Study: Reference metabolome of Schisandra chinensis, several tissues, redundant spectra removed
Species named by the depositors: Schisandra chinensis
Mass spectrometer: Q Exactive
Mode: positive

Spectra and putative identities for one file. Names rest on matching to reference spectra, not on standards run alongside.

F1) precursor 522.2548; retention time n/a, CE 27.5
57.0344 11.2 = C3H5O+ | 69.0344 8.2 = C4H5O+ | 71.0499 66.1 = C4H7O+ | 75.0448 4.5 = C3H7O2+ | 83.0498 10.9 = C5H7O+ | 85.0291 100.0 = C4H5O2+
87.0447 4.3 = C4H7O2+ | 89.0604 16.4 = C4H9O2+ | 90.0637 4.8 | 97.0290 6.7 = C5H5O2+ | 111.0445 6.6 = C6H7O2+ | 121.0654 4.2 = C8H9O+
129.0549 34.3 = C6H9O3+ | 133.0858 7.5 = C6H13O3+ | 137.0598 64.0 = C8H9O2+ | 138.0634 4.2 | 145.0495 6.6 = C6H9O4+ | 147.0653 18.1 = C6H11O4+
147.0800 5.0 = C10H11O+ | 151.0755 10.5 = C9H11O2+ | 164.0920 4.5 = C6H14NO4+ | 175.0759 4.5 = C11H11O2+ | 179.1065 8.4 = C11H15O2+ | 181.0860 11.4 = C10H13O3+
191.1066 10.0 = C12H15O2+ | 203.1070 4.1 = C13H15O2+ | 219.1006 8.7 | 491.1637 4.5
Likely formula C23H36O12 ([M+NH4]+, ion C23H40NO12+). Estimated probability 0.99.
Structure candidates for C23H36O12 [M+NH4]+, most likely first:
  0.07 COc1cc(CCC(C)OC2OC(COC3OC(C)C(O)C(O)C3O)C(O)C(O)C2O)ccc1O (in silico)
  0.04 COc1cc(CCC(C)O)ccc1OC1OC(COC2OC(C)C(O)C(O)C2O)C(O)C(O)C1O (in silico)
  0.03 COc1ccc(CCC(C)OC2OC(COC3OC(C)C(O)C(O)C3O)C(O)C(O)C2O)cc1O (in silico)
  0.86 other

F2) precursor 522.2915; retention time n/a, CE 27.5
55.0552 5.2 = C4H7+ | 67.0550 9.4 = C5H7+ | 69.0343 33.9 = C4H5O+ | 71.0499 4.5 = C4H7O+ | 79.0549 5.6 = C6H7+ | 81.0706 12.9 = C6H9+
85.0290 7.9 = C4H5O2+ | 85.0654 8.0 = C5H9O+ | 91.0548 5.3 = C7H7+ | 93.0704 10.2 = C7H9+ | 95.0861 11.0 = C7H11+ | 97.0290 5.0 = C5H5O2+
99.0809 65.1 = C6H11O+ | 105.0703 14.9 = C8H9+ | 107.0860 13.2 = C8H11+ | 109.1016 13.2 = C8H13+ | 119.0858 14.6 = C9H11+ | 121.1017 6.6 = C9H13+
123.1170 8.1 = C9H15+ | 133.0497 4.1 = C5H9O4+ | 133.1013 24.3 = C10H13+ | 135.1169 16.5 = C10H15+ | 137.0598 8.7 = C8H9O2+ | 137.0959 5.9 = C9H13O+
139.0388 9.9 = C7H7O3+ | 175.1484 14.5 = C13H19+ | 193.1588 100.0 = C13H21O+ | 211.1694 16.7 = C13H23O2+
Likely formula C24H40O11 ([M+NH4]+, ion C24H44NO11+). Estimated probability 0.97.

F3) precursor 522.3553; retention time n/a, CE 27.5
60.0816 17.2 = C3H10N+ | 69.0707 2.5 | 71.0738 6.6 | 86.0971 52.7 = C5H12N+ | 98.9847 4.3 = H4O4P+ | 104.1074 100.0 = C5H14NO+
125.0000 29.0 = C2H6O4P+ | 184.0734 99.5 = C5H15NO4P+ | 504.3452 7.4 = C26H51NO6P+ | 522.3555 24.1 = C26H53NO7P+ (precursor)
LPC 18:1, C26H52NO7P, [M+H]+; lysophosphatidylcholine by its class-specific fragments. The chain is known only by its carbons and double bonds.

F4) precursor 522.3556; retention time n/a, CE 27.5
60.0817 7.1 = C3H10N+ | 71.0738 3.0 | 86.0971 30.8 = C5H12N+ | 98.9847 3.1 | 104.1074 2.5 | 125.0001 20.3 = C2H6O4P+
184.0735 100.0 = C5H15NO4P+
lysophosphatidylcholine; LPC 18:1; C26H52NO7P; [M+H]+. The chain is known only by its carbons and double bonds.

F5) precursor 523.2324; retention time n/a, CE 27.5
51.0238 2.0 | 53.0395 8.6 = C4H5+ | 69.1023 4.1 | 95.0497 10.9 = C6H7O+ | 105.0340 100.0 = C7H5O+ | 106.0374 2.5
323.1284 2.2 | 337.1451 3.6 | 369.1716 4.8 | 370.1767 5.2 | 401.1954 4.1 = C23H29O6+ | 474.2043 2.7
505.2236 11.5 = C30H33O7+
Likely formula C30H34O8 ([M+H]+, ion C30H35O8+). Estimated probability 0.98.

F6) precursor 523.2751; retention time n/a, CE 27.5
55.0549 14.4 = C4H7+ | 67.0550 22.7 = C5H7+ | 81.0705 37.7 = C6H9+ | 83.0499 18.2 = C5H7O+ | 85.0289 33.3 = C4H5O2+ | 85.0655 20.3 = C5H9O+
91.0547 19.4 = C7H7+ | 93.0704 22.1 = C7H9+ | 95.0861 61.5 = C7H11+ | 99.0807 16.5 = C6H11O+ | 105.0701 27.0 = C8H9+ | 107.0859 42.9 = C8H11+
109.1014 23.4 = C8H13+ | 119.0859 64.9 = C9H11+ | 121.1016 16.2 = C9H13+ | 133.1013 41.0 = C10H13+ | 135.1168 33.0 = C10H15+ | 137.0961 62.4 = C9H13O+
144.0809 20.2 | 155.1064 91.8 = C9H15O2+ | 163.1476 34.1 = C12H19+ | 175.1481 59.3 = C13H19+ | 193.1587 100.0 = C13H21O+ | 194.1620 20.3
199.1692 18.4 = C12H23O2+ | 211.1693 85.4 = C13H23O2+ | 219.1014 50.7 = C13H15O3+ | 229.1799 56.5 = C13H25O3+
Composition C24H43O12+; not identified further. Estimated probability 1.00.

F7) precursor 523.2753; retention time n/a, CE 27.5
55.0550 17.3 = C4H7+ | 67.0551 22.3 = C5H7+ | 69.0344 12.0 = C4H5O+ | 73.0291 10.8 = C3H5O2+ | 81.0706 31.9 = C6H9+ | 83.0499 15.3 = C5H7O+
85.0290 26.9 = C4H5O2+ | 85.0654 19.3 = C5H9O+ | 93.0704 23.5 = C7H9+ | 95.0861 68.3 = C7H11+ | 97.0292 12.2 = C5H5O2+ | 105.0704 18.4 = C8H9+
107.0859 41.0 = C8H11+ | 109.1015 19.1 = C8H13+ | 119.0860 50.8 = C9H11+ | 133.1011 32.1 = C10H13+ | 135.1170 22.2 = C10H15+ | 137.0963 57.0 = C9H13O+
155.1067 76.9 = C9H15O2+ | 163.1479 30.8 = C12H19+ | 175.1481 49.9 = C13H19+ | 176.1518 13.7 | 193.1589 100.0 = C13H21O+ | 194.1626 14.8
199.1700 16.0 = C12H23O2+ | 211.1697 77.4 = C13H23O2+ | 219.1015 15.8 = C13H15O3+ | 229.1794 51.9 = C13H25O3+
Composition C24H43O12+; not identified further. Estimated probability 1.00.

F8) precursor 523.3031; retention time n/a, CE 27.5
69.0854 3.4 | 69.0894 0.7 | 79.0549 0.9 = C6H7+ | 133.1009 0.6 = C10H13+ | 282.7251 0.6 | 465.2263 0.5 = C26H34NaO6+
487.2829 1.5 | 498.9309 0.5 | 505.2936 11.9 = C30H42NaO5+ | 506.2965 1.2 | 523.3040 100.0 = C30H44NaO6+ (precursor)
Composition C30H44NaO6+; not identified further. Estimated probability 0.94.
Structure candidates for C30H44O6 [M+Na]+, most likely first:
  0.20 11-Deoxocucurbitacin I, CC(C)(O)C=CC(=O)C(C)(O)C1C(O)CC2(C)C3CC=C4C(C=C(O)C(=O)C4(C)C)C3(C)CCC12C
  0.05 Ganolucidic acid D, CC(=CC(O)CC(C)C1CC(O)C2(C)C3=C(C(=O)CC12C)C1(C)CCC(=O)C(C)(C)C1CC3)C(=O)O
  0.75 other

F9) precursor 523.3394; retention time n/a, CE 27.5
55.0551 3.2 = C4H7+ | 57.0708 5.1 = C4H9+ | 67.0551 9.6 = C5H7+ | 69.0706 2.2 | 71.0864 2.7 = C5H11+ | 79.0549 3.9 = C6H7+
81.0341 4.0 = C5H5O+ | 81.0706 6.3 = C6H9+ | 83.0862 3.6 = C6H11+ | 85.1018 2.1 | 91.0548 4.2 = C7H7+ | 93.0703 3.4 = C7H9+
95.0497 1.9 | 95.0861 5.4 = C7H11+ | 105.0340 2.9 = C7H5O+ | 105.0702 3.1 = C8H9+ | 107.0859 2.4 | 109.1015 6.7 = C8H13+
119.0858 2.1 | 121.1012 1.8 | 193.1225 4.1 = C12H17O2+ | 211.1321 2.8 | 229.1434 4.2 = C12H21O4+ | 313.2744 2.4
335.2573 3.1 = C19H36NaO3+ | 505.3287 61.8 = C31H46NaO4+ | 506.3316 5.7 | 523.3383 100.0 = C31H48NaO5+ (precursor)
Likely formula C31H48O5 ([M+Na]+, ion C31H48NaO5+). Estimated probability 0.92.

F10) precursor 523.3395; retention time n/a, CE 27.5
55.0551 2.3 | 57.0708 3.9 = C4H9+ | 67.0551 2.9 = C5H7+ | 71.0865 3.2 = C5H11+ | 79.0549 1.8 | 81.0342 4.4 = C5H5O+
81.0707 3.0 = C6H9+ | 83.0862 2.1 | 85.1018 1.7 | 91.0548 2.7 = C7H7+ | 93.0703 2.5 | 95.0496 1.6
95.0860 2.7 = C7H11+ | 105.0341 2.0 | 105.0704 2.2 | 109.1015 1.8 | 119.0859 1.6 | 135.1171 1.4
193.1224 3.2 = C12H17O2+ | 267.1583 4.9 | 313.2735 3.8 = C19H37O3+ | 401.1962 1.4 | 505.3286 65.9 = C31H46NaO4+ | 505.3849 2.6
506.3322 6.4 | 523.3395 100.0 = C31H48NaO5+ (precursor)
Likely formula C31H48O5 ([M+Na]+, ion C31H48NaO5+). Estimated probability 0.93.

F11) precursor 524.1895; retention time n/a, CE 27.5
55.0188 17.3 = C3H3O+ | 57.0344 28.2 = C3H5O+ | 61.0293 12.0 = C2H5O2+ | 69.0343 32.4 = C4H5O+ | 71.0136 6.3 = C3H3O2+ | 73.0292 32.4 = C3H5O2+
81.0341 5.2 = C5H5O+ | 85.0291 100.0 = C4H5O2+ | 87.0448 5.8 = C4H7O2+ | 91.0396 5.3 = C3H7O3+ | 97.0289 49.6 = C5H5O2+ | 99.0446 4.0 = C5H7O2+
103.0396 3.9 | 109.0287 6.4 = C6H5O2+ | 115.0393 23.0 = C5H7O3+ | 125.0154 16.1 = C7H6Cl+ | 127.0392 27.5 = C6H7O3+ | 132.0656 4.1
133.0497 39.6 = C5H9O4+ | 137.0597 11.4 = C8H9O2+ | 145.0496 51.2 = C6H9O4+ | 150.0763 8.6 = C5H12NO4+ | 163.0603 14.0 = C6H11O5+ | 167.0624 24.5 = C10H12Cl+
180.0870 3.5 | 213.0680 5.7 = C11H14ClO2+ | 221.1175 5.7 = C13H17O3+ | 241.0696 4.0
Likely formula C22H31ClO11 ([M+NH4]+, ion C22H35ClNO11+). Estimated probability 0.97.

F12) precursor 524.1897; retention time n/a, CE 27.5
55.0187 11.7 = C3H3O+ | 57.0344 19.3 = C3H5O+ | 61.0293 20.9 = C2H5O2+ | 69.0343 32.3 = C4H5O+ | 71.0133 5.2 = C3H3O2+ | 73.0292 100.0 = C3H5O2+
81.0339 6.3 = C5H5O+ | 85.0291 92.6 = C4H5O2+ | 87.0447 6.4 = C4H7O2+ | 97.0289 61.5 = C5H5O2+ | 99.0444 5.4 = C5H7O2+ | 109.0287 7.9 = C6H5O2+
115.0393 39.4 = C5H7O3+ | 125.0155 14.7 = C7H6Cl+ | 127.0391 27.4 = C6H7O3+ | 133.0497 44.1 = C5H9O4+ | 137.0598 10.2 = C8H9O2+ | 144.0657 5.1
145.0496 44.2 = C6H9O4+ | 150.0766 8.1 = C5H12NO4+ | 162.0758 4.4 = C6H12NO4+ | 163.0603 11.4 = C6H11O5+ | 165.0910 8.3 = C10H13O2+ | 167.0621 17.6 = C10H12Cl+
180.0860 6.4 = C6H14NO5+ | 223.0598 4.6 = C11H11O5+ | 241.0711 8.6 = C11H13O6+ | 259.0816 4.2 = C11H15O7+
Likely formula C22H31ClO11 ([M+NH4]+, ion C22H35ClNO11+). Estimated probability 0.98.

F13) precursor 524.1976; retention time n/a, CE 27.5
57.0344 12.3 = C3H5O+ | 61.0292 5.3 = C2H5O2+ | 69.0343 12.0 = C4H5O+ | 73.0292 27.0 = C3H5O2+ | 79.0550 4.2 = C6H7+ | 81.0340 3.4
81.0705 5.3 = C6H9+ | 85.0290 18.4 = C4H5O2+ | 91.0547 4.2 = C7H7+ | 97.0289 19.7 = C5H5O2+ | 109.0649 8.0 = C7H9O+ | 109.1015 8.0 = C8H13+
115.0393 11.9 = C5H7O3+ | 127.0392 4.8 = C6H7O3+ | 133.0497 5.5 = C5H9O4+ | 137.0599 4.3 = C8H9O2+ | 137.0961 11.5 = C9H13O+ | 139.0392 4.0 = C7H7O3+
144.0658 3.2 | 145.0494 5.5 = C6H9O4+ | 154.0625 30.7 = C8H10O3+• | 165.0914 5.8 = C10H13O2+ | 177.1275 3.6 | 181.0496 55.2 = C9H9O4+
183.1013 4.1 = C10H15O3+ | 201.1121 10.2 = C10H17O4+ | 213.0758 100.0 = C10H13O5+ | 214.0786 3.6
Likely formula C21H30O14 ([M+NH4]+, ion C21H34NO14+). Estimated probability 0.96.
Structure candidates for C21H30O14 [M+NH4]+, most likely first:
  0.20 COC(=O)c1cc(OC)c(OC2OC(COC3OCC(O)C(O)C3O)C(O)C(O)C2O)c(OC)c1 (in silico)
  0.80 other

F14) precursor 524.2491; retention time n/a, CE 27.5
71.0500 32.5 = C4H7O+ | 85.0291 38.0 = C4H5O2+ | 91.0549 12.5 = C7H7+ | 95.0497 6.0 | 119.0497 11.6 = C8H7O+ | 129.0549 16.1 = C6H9O3+
129.0697 9.1 = C10H9+ | 131.0493 9.3 = C9H7O+ | 137.0597 69.2 = C8H9O2+ | 149.0600 10.0 = C9H9O2+ | 151.0754 71.1 = C9H11O2+ | 161.0603 10.1 = C10H9O2+
163.0753 19.2 = C10H11O2+ | 164.0921 11.1 = C6H14NO4+ | 175.0759 10.1 | 177.0912 24.5 = C11H13O2+ | 189.0907 19.1 = C12H13O2+ | 195.0810 14.4 = C14H11O+
227.1070 21.7 = C15H15O2+ | 253.0860 10.1 = C16H13O3+ | 253.1230 9.8 = C17H17O2+ | 255.1022 11.8 = C16H15O3+ | 285.1122 14.1 = C17H17O4+ | 287.1285 26.2 = C17H19O4+
313.1436 28.2 = C19H21O4+ | 331.1537 100.0 = C19H23O5+ | 343.1542 7.8 = C20H23O5+ | 367.1550 6.9
[M+NH4]+, C26H34O10, COc1cc(C2Oc3c(OC)cc(CCCO)cc3C2CO)ccc1OC1OC(C)C(O)C(O)C1O, Icariside E4 [level 2] No standard was run, so an isomer is possible.

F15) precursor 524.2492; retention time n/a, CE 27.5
71.0500 38.8 = C4H7O+ | 85.0290 51.1 = C4H5O2+ | 91.0549 15.8 = C7H7+ | 119.0493 10.7 = C8H7O+ | 129.0548 17.7 = C6H9O3+ | 137.0597 83.6 = C8H9O2+
146.0815 8.4 | 147.0655 10.1 = C6H11O4+ | 149.0596 8.1 = C9H9O2+ | 151.0754 76.1 = C9H11O2+ | 157.0652 8.1 = C11H9O+ | 161.0604 10.3 = C10H9O2+
163.0751 23.2 = C10H11O2+ | 164.0920 12.3 = C6H14NO4+ | 175.0759 12.0 | 177.0913 27.5 = C11H13O2+ | 189.0911 23.9 = C12H13O2+ | 195.0807 16.9 = C14H11O+
221.0606 7.5 = C15H9O2+ | 223.0757 10.4 = C15H11O2+ | 227.1064 20.1 = C15H15O2+ | 253.0842 7.5 | 253.1229 13.6 = C17H17O2+ | 255.1012 23.0 = C16H15O3+
285.1136 16.1 = C17H17O4+ | 287.1284 41.3 = C17H19O4+ | 313.1438 35.2 = C19H21O4+ | 331.1541 100.0 = C19H23O5+
Level 3: C26H34O10 | [M+NH4]+ | Icariside E4 or isomer | COc1cc(C2Oc3c(OC)cc(CCCO)cc3C2CO)ccc1OC1OC(C)C(O)C(O)C1O. Compound class: Phenylpropanoids and polyketides / 2-arylbenzofuran flavonoids.

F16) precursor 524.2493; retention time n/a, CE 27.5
79.0552 4.2 = C6H7+ | 91.0548 4.6 = C7H7+ | 95.0498 3.2 | 103.0548 5.7 = C8H7+ | 105.0705 3.6 | 107.0496 71.8 = C7H7O+
115.0546 8.1 = C9H7+ | 117.0703 3.2 | 131.0494 3.0 | 135.0806 8.2 = C9H11O+ | 163.0755 100.0 = C10H11O2+ | 164.0834 8.5
203.1068 15.7 = C13H15O2+ | 327.1600 10.4 = C20H23O4+
Likely formula C26H34O10 ([M+NH4]+, ion C26H38NO10+). Estimated probability 0.99.

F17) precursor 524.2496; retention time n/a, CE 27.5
69.0343 4.9 = C4H5O+ | 81.0707 4.1 = C6H9+ | 85.0290 13.0 = C4H5O2+ | 91.0548 4.3 = C7H7+ | 95.0861 2.2 | 97.0290 4.7 = C5H5O2+
103.0547 7.5 = C8H7+ | 105.0705 6.0 = C8H9+ | 109.0652 2.2 | 117.0701 2.7 | 121.0650 3.7 | 122.0364 4.6
131.0494 10.4 = C9H7O+ | 133.0649 22.0 = C9H9O+ | 135.0804 7.8 = C9H11O+ | 137.0598 100.0 = C8H9O2+ | 145.0497 2.9 | 145.0650 3.1
149.0598 2.6 | 151.0753 6.8 = C9H11O2+ | 163.0753 34.4 = C10H11O2+ | 165.0914 2.7 | 175.0752 2.4 | 189.0912 2.6
203.1068 2.4 | 213.1853 3.0 | 295.1326 17.3 | 327.1589 23.9 = C20H23O4+
Likely formula C26H34O10 ([M+NH4]+, ion C26H38NO10+). Estimated probability 0.95.

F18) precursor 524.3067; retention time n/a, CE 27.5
55.0187 5.3 = C3H3O+ | 55.0551 4.7 = C4H7+ | 57.0343 9.4 = C3H5O+ | 61.0292 6.1 = C2H5O2+ | 69.0343 15.7 = C4H5O+ | 69.0706 11.8 = C5H9+
73.0292 20.1 = C3H5O2+ | 79.0551 7.3 = C6H7+ | 81.0705 9.6 = C6H9+ | 83.0861 7.7 = C6H11+ | 85.0291 46.3 = C4H5O2+ | 93.0705 15.7 = C7H9+
95.0861 29.4 = C7H11+ | 97.0290 26.7 = C5H5O2+ | 107.0860 32.7 = C8H11+ | 109.0287 4.8 = C6H5O2+ | 109.1014 6.7 = C8H13+ | 115.0394 8.9 = C5H7O3+
121.1015 59.9 = C9H13+ | 127.0389 12.0 = C6H7O3+ | 133.0498 14.9 = C5H9O4+ | 135.1168 13.6 = C10H15+ | 137.1324 19.3 = C10H17+ | 145.0497 12.4 = C6H9O4+
163.0602 7.5 = C6H11O5+ | 166.0867 5.3 = C9H12NO2+ | 177.1640 100.0 = C13H21+ | 195.1745 23.1 = C13H23O+
Likely formula C24H42O11 ([M+NH4]+, ion C24H46NO11+). Likely class: Prenol lipids. Estimated probability 0.96.

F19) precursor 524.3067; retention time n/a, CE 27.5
55.0188 2.3 | 57.0344 3.8 | 69.0343 5.4 = C4H5O+ | 71.0499 68.3 = C4H7O+ | 73.0291 4.5 = C3H5O2+ | 85.0291 10.9 = C4H5O2+
97.0289 5.4 = C5H5O2+ | 115.0393 3.2 | 123.1171 4.0 = C9H15+ | 127.0391 2.4 | 133.0498 3.3 | 145.0493 2.2
159.0805 3.0 | 195.1744 100.0 = C13H23O+ | 196.1778 4.0 | 213.1849 30.4 = C13H25O2+ | 417.1688 3.6 | 435.1798 5.3
489.1922 2.5 | 507.2018 2.8
Likely formula C24H42O11 ([M+NH4]+, ion C24H46NO11+). Estimated probability 0.95.

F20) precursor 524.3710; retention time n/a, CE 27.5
57.0707 3.0 | 60.0565 7.2 | 60.0816 18.3 = C3H10N+ | 71.0737 6.3 | 86.0970 52.5 = C5H12N+ | 98.9847 4.6 = H4O4P+
104.1074 100.0 = C5H14NO+ | 105.0339 2.0 | 125.0000 27.4 = C2H6O4P+ | 184.0733 98.3 = C5H15NO4P+ | 506.3598 8.0 = C26H53NO6P+ | 524.3712 22.7 = C26H55NO7P+ (precursor)
Fragments are those of a lysophosphatidylcholine. Mass fits LPC 18:0, C26H54NO7P, as [M+H]+.
